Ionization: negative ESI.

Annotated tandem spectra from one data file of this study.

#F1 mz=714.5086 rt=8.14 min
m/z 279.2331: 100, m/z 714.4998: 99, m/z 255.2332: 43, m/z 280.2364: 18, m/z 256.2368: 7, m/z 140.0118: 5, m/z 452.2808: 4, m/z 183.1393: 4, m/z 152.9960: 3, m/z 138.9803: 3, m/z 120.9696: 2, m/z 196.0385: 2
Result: phosphatidylethanolamine; PE 16:0_18:2; C39H74NO8P; [M-H]-. Chain lengths come from the fragments; sn-positions and double-bond positions are open.
Annotated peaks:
140.0118 C2H7NO4P-
255.2332 C16H31O2-
279.2331 C18H31O2-

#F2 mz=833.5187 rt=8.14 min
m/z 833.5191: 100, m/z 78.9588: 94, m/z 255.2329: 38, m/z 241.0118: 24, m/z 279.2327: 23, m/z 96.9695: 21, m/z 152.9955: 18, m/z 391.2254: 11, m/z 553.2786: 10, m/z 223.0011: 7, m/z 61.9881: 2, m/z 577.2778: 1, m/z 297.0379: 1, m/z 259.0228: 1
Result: Lipid: PI 16:0_18:2 (C43H79O13P, [M-H]-).
Annotated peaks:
78.9588 O3P-
96.9695 H2O4P-
152.9955 C3H6O5P-
223.0011 C6H8O7P-
241.0118 C6H10O8P-
255.2329 C16H31O2-
279.2327 C18H31O2-
391.2254 C19H36O6P-
553.2786 C25H46O11P-
833.5191 C43H78O13P- precursor

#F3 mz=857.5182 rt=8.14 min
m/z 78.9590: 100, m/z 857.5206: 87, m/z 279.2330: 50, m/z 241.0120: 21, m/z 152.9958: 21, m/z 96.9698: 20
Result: Lipid: PI 18:2_18:2 (C45H79O13P, [M-H]-).
Annotated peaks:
78.9590 O3P-
96.9698 H2O4P-
152.9958 C3H6O5P-
241.0120 C6H10O8P-
279.2330 C18H31O2-
857.5206 C45H78O13P- precursor

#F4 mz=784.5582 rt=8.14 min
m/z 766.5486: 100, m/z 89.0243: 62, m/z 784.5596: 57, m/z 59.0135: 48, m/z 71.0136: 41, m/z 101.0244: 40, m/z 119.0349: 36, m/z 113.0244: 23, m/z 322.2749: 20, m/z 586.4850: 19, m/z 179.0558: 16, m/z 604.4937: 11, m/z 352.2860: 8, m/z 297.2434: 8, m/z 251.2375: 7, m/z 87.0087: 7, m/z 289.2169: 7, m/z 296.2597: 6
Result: Composition C43H78NO11-; not identified further. Estimated probability 0.94.
Annotated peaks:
59.0135 C2H3O2-
71.0136 C3H3O2-
87.0087 C3H3O3-
89.0243 C3H5O3-
101.0244 C4H5O3-
113.0244 C5H5O3-
119.0349 C4H7O4-
179.0558 C6H11O6-
251.2375 C17H31O-
289.2169 C19H29O2-
296.2597 C18H34NO2-
297.2434 C18H33O3-
322.2749 C20H36NO2-
352.2860 C21H38NO3-
586.4850 C37H64NO4-
604.4937 C37H66NO5-
766.5486 C43H76NO10- loss of H2O
784.5596 C43H78NO11- precursor

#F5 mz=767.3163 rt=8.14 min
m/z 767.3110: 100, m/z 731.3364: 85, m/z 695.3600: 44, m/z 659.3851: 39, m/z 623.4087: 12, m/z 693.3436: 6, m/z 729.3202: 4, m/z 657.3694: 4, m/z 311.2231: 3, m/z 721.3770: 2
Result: Unassigned.

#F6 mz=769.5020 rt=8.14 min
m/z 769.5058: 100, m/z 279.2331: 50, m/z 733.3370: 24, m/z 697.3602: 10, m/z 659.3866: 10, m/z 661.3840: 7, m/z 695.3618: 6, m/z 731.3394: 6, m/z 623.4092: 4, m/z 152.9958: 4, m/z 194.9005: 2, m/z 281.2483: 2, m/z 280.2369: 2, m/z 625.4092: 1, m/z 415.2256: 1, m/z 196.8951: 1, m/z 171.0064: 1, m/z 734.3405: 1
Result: [M-H]- of PG 18:2_18:2, C42H75O10P (rule-based lipid annotation). Double-bond positions are not determined.
Annotated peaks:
152.9958 C3H6O5P-
279.2331 C18H31O2-
623.4092 C35H60O7P-
769.5058 C42H74O10P- precursor

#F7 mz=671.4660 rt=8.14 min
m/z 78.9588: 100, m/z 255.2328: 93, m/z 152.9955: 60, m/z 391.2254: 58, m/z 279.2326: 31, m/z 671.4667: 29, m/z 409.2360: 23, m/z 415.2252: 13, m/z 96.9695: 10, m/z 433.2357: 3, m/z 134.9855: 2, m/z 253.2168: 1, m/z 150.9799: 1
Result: Fragments are those of a phosphatidic acid. Mass fits PA 16:0_18:2, C37H69O8P, as [M-H]-.
Annotated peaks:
78.9588 O3P-
96.9695 H2O4P-
152.9955 C3H6O5P-
255.2328 C16H31O2-
279.2326 C18H31O2-
391.2254 C19H36O6P-
409.2360 C19H38O7P-
415.2252 C21H36O6P-
671.4667 C37H68O8P- precursor

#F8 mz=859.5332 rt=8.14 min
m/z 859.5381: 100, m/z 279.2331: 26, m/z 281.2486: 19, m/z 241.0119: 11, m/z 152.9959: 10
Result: Ion C45H80O13P-, likely [M-H]- of C45H81O13P; structure open. Class: Glycerophospholipids. Estimated probability 1.00.
Annotated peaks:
152.9959 C3H6O5P-
241.0119 C6H10O8P-
279.2331 C18H31O2-
281.2486 C18H33O2-
859.5381 C45H80O13P- precursor

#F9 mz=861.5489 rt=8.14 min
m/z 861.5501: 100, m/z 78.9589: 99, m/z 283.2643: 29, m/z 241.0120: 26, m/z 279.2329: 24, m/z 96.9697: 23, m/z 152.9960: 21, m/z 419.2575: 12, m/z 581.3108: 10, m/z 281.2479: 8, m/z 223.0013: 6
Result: Level 3: PI 36:2 | C45H83O13P | [M-H]-.
Annotated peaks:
78.9589 O3P-
96.9697 H2O4P-
152.9960 C3H6O5P-
223.0013 C6H8O7P-
241.0120 C6H10O8P-
279.2329 C18H31O2-
281.2479 C18H33O2-
283.2643 C18H35O2-
419.2575 C21H40O6P-
581.3108 C27H50O11P-
861.5501 C45H82O13P- precursor

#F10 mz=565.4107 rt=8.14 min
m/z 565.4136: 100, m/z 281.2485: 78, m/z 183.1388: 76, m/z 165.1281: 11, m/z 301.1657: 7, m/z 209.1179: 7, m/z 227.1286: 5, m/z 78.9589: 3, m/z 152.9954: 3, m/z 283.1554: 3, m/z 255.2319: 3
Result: Composition C33H57O7-; not identified further. Estimated probability 0.99.
Annotated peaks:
165.1281 C11H17O-
183.1388 C11H19O2-
209.1179 C12H17O3-
227.1286 C12H19O4-
281.2485 C18H33O2-
301.1657 C15H25O6-
565.4136 C33H57O7- precursor

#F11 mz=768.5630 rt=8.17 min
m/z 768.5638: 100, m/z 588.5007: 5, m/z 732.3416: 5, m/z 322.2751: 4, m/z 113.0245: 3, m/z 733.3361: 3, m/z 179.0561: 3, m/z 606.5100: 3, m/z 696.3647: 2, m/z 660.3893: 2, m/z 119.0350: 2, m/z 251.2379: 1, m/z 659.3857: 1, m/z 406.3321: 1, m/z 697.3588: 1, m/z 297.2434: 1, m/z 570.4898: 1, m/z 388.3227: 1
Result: Ion C43H78NO10-, likely [M-H]- of C43H79NO10; structure open. Estimated probability 0.98.
Annotated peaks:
113.0245 C5H5O3-
119.0350 C4H7O4-
179.0561 C6H11O6-
251.2379 C17H31O-
297.2434 C18H33O3-
322.2751 C20H36NO2-
388.3227 C25H42NO2-
406.3321 C25H44NO3-
570.4898 C37H64NO3-
588.5007 C37H66NO4-
606.5100 C37H68NO5-
768.5638 C43H78NO10- precursor

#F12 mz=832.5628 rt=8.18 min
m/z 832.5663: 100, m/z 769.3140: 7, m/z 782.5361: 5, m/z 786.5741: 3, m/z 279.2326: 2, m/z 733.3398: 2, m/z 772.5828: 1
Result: Unknown.

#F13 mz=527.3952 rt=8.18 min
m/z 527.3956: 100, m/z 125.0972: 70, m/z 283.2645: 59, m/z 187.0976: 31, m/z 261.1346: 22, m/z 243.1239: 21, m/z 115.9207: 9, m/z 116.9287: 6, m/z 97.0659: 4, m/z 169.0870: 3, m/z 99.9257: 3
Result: Composition C30H55O7-; not identified further. Class: Glycerolipids. Estimated probability 1.00.
Annotated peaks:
97.0659 C6H9O-
125.0972 C8H13O-
169.0870 C9H13O3-
187.0976 C9H15O4-
243.1239 C12H19O5-
261.1346 C12H21O6-
283.2645 C18H35O2-
527.3956 C30H55O7- precursor

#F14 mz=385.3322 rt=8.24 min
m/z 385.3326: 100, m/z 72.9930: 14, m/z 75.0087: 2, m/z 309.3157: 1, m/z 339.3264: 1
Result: Composition C23H45O4-; not identified further. Class: Fatty Acyls. Estimated probability 0.99.
Annotated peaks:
72.9930 C2HO3-
75.0087 C2H3O3-
309.3157 C21H41O- loss of C2H4O3
339.3264 C22H43O2- loss of CH2O2
385.3326 C23H45O4- precursor

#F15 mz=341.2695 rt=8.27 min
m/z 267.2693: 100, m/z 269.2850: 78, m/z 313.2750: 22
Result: Ion C20H37O4-, likely [M-H]- of C20H38O4; structure open. Estimated probability 0.99.
Candidates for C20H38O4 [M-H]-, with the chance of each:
2-octadecoxy-2-oxoacetic acid, CCCCCCCCCCCCCCCCCCOC(=O)C(=O)O, p=49%
other, p=51%
Annotated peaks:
267.2693 C18H35O- loss of C2H2O3
269.2850 C18H37O- loss of C2O3
313.2750 C19H37O3- loss of CO

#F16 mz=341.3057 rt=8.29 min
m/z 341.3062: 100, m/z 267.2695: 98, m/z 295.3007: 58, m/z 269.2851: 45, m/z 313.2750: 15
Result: Composition C21H41O3-; not identified further. Estimated probability 1.00.
Annotated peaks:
267.2695 C18H35O- loss of C3H6O2
269.2851 C18H37O- loss of C3H4O2
295.3007 C20H39O- loss of CH2O2
313.2750 C19H37O3- loss of C2H4
341.3062 C21H41O3- precursor

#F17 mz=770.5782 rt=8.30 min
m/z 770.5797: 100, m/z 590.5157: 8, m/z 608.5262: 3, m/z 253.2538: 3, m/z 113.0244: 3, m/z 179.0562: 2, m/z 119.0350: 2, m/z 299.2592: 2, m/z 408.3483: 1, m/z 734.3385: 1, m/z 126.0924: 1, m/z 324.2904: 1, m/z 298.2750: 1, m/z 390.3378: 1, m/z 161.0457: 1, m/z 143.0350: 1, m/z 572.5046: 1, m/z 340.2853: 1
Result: Lipid HexCer 37:2;O4 (C43H81NO10, [M-H]-); chains and positions are not fixed. Estimated probability 0.93.
Annotated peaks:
113.0244 C5H5O3-
119.0350 C4H7O4-
126.0924 C7H12NO-
143.0350 C6H7O4-
161.0457 C6H9O5-
179.0562 C6H11O6-
253.2538 C17H33O-
298.2750 C18H36NO2-
299.2592 C18H35O3-
324.2904 C20H38NO2-
340.2853 C20H38NO3-
390.3378 C25H44NO2-
408.3483 C25H46NO3-
572.5046 C37H66NO3-
590.5157 C37H68NO4-
608.5262 C37H70NO5-
770.5797 C43H80NO10- precursor

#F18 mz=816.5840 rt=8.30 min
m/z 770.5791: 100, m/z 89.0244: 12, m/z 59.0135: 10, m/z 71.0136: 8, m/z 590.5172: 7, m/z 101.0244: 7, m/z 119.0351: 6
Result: Composition C44H82NO12-; not identified further. Estimated probability 0.94.
Annotated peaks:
59.0135 C2H3O2-
71.0136 C3H3O2-
89.0244 C3H5O3-
101.0244 C4H5O3-
119.0351 C4H7O4-
590.5172 C37H68NO4-
770.5791 C43H80NO10- loss of CH2O2

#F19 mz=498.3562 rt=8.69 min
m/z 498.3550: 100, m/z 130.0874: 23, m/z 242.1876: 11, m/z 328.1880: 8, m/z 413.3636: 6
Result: Ion C26H48N3O6-, likely [M-H]- of C26H49N3O6; structure open. Estimated probability 0.93.
Annotated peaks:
130.0874 C6H12NO2-
242.1876 C12H24N3O2-
328.1880 C15H26N3O5-
498.3550 C26H48N3O6- precursor

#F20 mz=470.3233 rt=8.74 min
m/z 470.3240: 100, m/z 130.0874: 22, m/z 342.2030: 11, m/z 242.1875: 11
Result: Ion C24H44N3O6-, likely [M-H]- of C24H45N3O6; structure open. Estimated probability 0.97.
Annotated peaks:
130.0874 C6H12NO2-
242.1875 C12H24N3O2-
342.2030 C16H28N3O5-
470.3240 C24H44N3O6- precursor

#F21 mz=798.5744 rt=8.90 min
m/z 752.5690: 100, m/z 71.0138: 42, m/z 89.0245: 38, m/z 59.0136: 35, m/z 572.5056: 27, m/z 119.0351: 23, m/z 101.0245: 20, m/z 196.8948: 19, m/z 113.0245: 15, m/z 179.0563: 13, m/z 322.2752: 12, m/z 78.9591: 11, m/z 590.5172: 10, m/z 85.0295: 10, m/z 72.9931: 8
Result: Composition C44H80NO11-; not identified further. Estimated probability 1.00.
Annotated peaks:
59.0136 C2H3O2-
71.0138 C3H3O2-
72.9931 C2HO3-
85.0295 C4H5O2-
89.0245 C3H5O3-
101.0245 C4H5O3-
113.0245 C5H5O3-
119.0351 C4H7O4-
179.0563 C6H11O6-
322.2752 C20H36NO2-
572.5056 C37H66NO3-
590.5172 C37H68NO4-
752.5690 C43H78NO9- loss of CH2O2

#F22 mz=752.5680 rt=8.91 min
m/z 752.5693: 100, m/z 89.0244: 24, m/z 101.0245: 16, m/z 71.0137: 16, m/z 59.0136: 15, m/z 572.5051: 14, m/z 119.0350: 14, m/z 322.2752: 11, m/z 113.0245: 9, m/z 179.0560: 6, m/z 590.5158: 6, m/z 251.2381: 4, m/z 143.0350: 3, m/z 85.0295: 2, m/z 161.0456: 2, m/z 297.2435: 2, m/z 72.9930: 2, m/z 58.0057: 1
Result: Composition C43H78NO9-; not identified further. Estimated probability 1.00.
Annotated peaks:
59.0136 C2H3O2-
71.0137 C3H3O2-
72.9930 C2HO3-
85.0295 C4H5O2-
89.0244 C3H5O3-
101.0245 C4H5O3-
113.0245 C5H5O3-
119.0350 C4H7O4-
143.0350 C6H7O4-
161.0456 C6H9O5-
179.0560 C6H11O6-
251.2381 C17H31O-
297.2435 C18H33O3-
322.2752 C20H36NO2-
572.5051 C37H66NO3-
590.5158 C37H68NO4-
752.5693 C43H78NO9- precursor

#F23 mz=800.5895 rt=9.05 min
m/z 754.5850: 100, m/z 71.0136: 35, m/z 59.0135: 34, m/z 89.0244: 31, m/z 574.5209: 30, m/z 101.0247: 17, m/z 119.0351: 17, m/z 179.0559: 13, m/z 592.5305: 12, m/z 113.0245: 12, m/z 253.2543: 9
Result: Composition C44H82NO11-; not identified further. Class: Sphingolipids. Estimated probability 0.98.
Annotated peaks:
59.0135 C2H3O2-
71.0136 C3H3O2-
89.0244 C3H5O3-
101.0247 C4H5O3-
113.0245 C5H5O3-
119.0351 C4H7O4-
179.0559 C6H11O6-
253.2543 C17H33O-
574.5209 C37H68NO3-
592.5305 C37H70NO4-
754.5850 C43H80NO9- loss of CH2O2

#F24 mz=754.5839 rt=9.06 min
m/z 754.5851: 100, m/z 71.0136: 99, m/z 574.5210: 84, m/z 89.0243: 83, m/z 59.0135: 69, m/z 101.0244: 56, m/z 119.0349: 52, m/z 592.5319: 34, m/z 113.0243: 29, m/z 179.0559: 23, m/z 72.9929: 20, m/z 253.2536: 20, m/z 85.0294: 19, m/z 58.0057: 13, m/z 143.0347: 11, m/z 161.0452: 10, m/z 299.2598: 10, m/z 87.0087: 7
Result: Composition C43H80NO9-; not identified further. Class: Sphingolipids. Estimated probability 1.00.
Annotated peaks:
59.0135 C2H3O2-
71.0136 C3H3O2-
72.9929 C2HO3-
85.0294 C4H5O2-
87.0087 C3H3O3-
89.0243 C3H5O3-
101.0244 C4H5O3-
113.0243 C5H5O3-
119.0349 C4H7O4-
143.0347 C6H7O4-
161.0452 C6H9O5-
179.0559 C6H11O6-
253.2536 C17H33O-
299.2598 C18H35O3-
574.5210 C37H68NO3-
592.5319 C37H70NO4-
754.5851 C43H80NO9- precursor

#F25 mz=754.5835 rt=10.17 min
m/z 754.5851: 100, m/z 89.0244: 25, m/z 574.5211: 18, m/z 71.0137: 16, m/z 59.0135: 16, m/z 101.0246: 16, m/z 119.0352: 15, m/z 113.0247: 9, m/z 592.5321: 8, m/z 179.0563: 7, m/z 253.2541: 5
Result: Composition C43H80NO9-; not identified further. Class: Sphingolipids. Estimated probability 1.00.
Annotated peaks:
59.0135 C2H3O2-
71.0137 C3H3O2-
89.0244 C3H5O3-
101.0246 C4H5O3-
113.0247 C5H5O3-
119.0352 C4H7O4-
179.0563 C6H11O6-
253.2541 C17H33O-
574.5211 C37H68NO3-
592.5321 C37H70NO4-
754.5851 C43H80NO9- precursor

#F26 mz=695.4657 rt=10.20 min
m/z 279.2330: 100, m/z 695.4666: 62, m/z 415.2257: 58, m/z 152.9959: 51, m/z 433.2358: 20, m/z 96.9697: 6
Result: Level 3: PA 18:2_18:2 | C39H69O8P | [M-H]-.
Annotated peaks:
96.9697 H2O4P-
152.9959 C3H6O5P-
279.2330 C18H31O2-
415.2257 C21H36O6P-
433.2358 C21H38O7P-
695.4666 C39H68O8P- precursor

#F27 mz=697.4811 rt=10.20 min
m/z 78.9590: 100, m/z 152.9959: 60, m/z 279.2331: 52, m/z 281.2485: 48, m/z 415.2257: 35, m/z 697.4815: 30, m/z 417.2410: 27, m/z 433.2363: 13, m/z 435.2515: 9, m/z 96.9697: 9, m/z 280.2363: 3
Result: Level 3: PA 18:1_18:2 | C39H71O8P | [M-H]-. Double-bond positions are not determined.
Annotated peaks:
78.9590 O3P-
96.9697 H2O4P-
152.9959 C3H6O5P-
279.2331 C18H31O2-
281.2485 C18H33O2-
415.2257 C21H36O6P-
417.2410 C21H38O6P-
433.2363 C21H38O7P-
435.2515 C21H40O7P-
697.4815 C39H70O8P- precursor

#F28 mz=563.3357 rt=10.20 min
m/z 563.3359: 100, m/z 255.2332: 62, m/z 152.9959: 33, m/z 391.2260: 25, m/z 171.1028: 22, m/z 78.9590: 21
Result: Composition C28H52O9P-; not identified further. Class: Glycerophospholipids. Estimated probability 1.00.
Annotated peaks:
78.9590 O3P-
152.9959 C3H6O5P-
171.1028 C9H15O3-
255.2332 C16H31O2-
391.2260 C19H36O6P-
563.3359 C28H52O9P- precursor

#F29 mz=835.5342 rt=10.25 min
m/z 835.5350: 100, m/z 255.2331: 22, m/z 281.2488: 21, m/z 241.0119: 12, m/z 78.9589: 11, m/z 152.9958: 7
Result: PI 16:0_18:1, C43H81O13P, [M-H]-; phosphatidylinositol by its class-specific fragments.
Annotated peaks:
78.9589 O3P-
152.9958 C3H6O5P-
241.0119 C6H10O8P-
255.2331 C16H31O2-
281.2488 C18H33O2-
835.5350 C43H80O13P- precursor
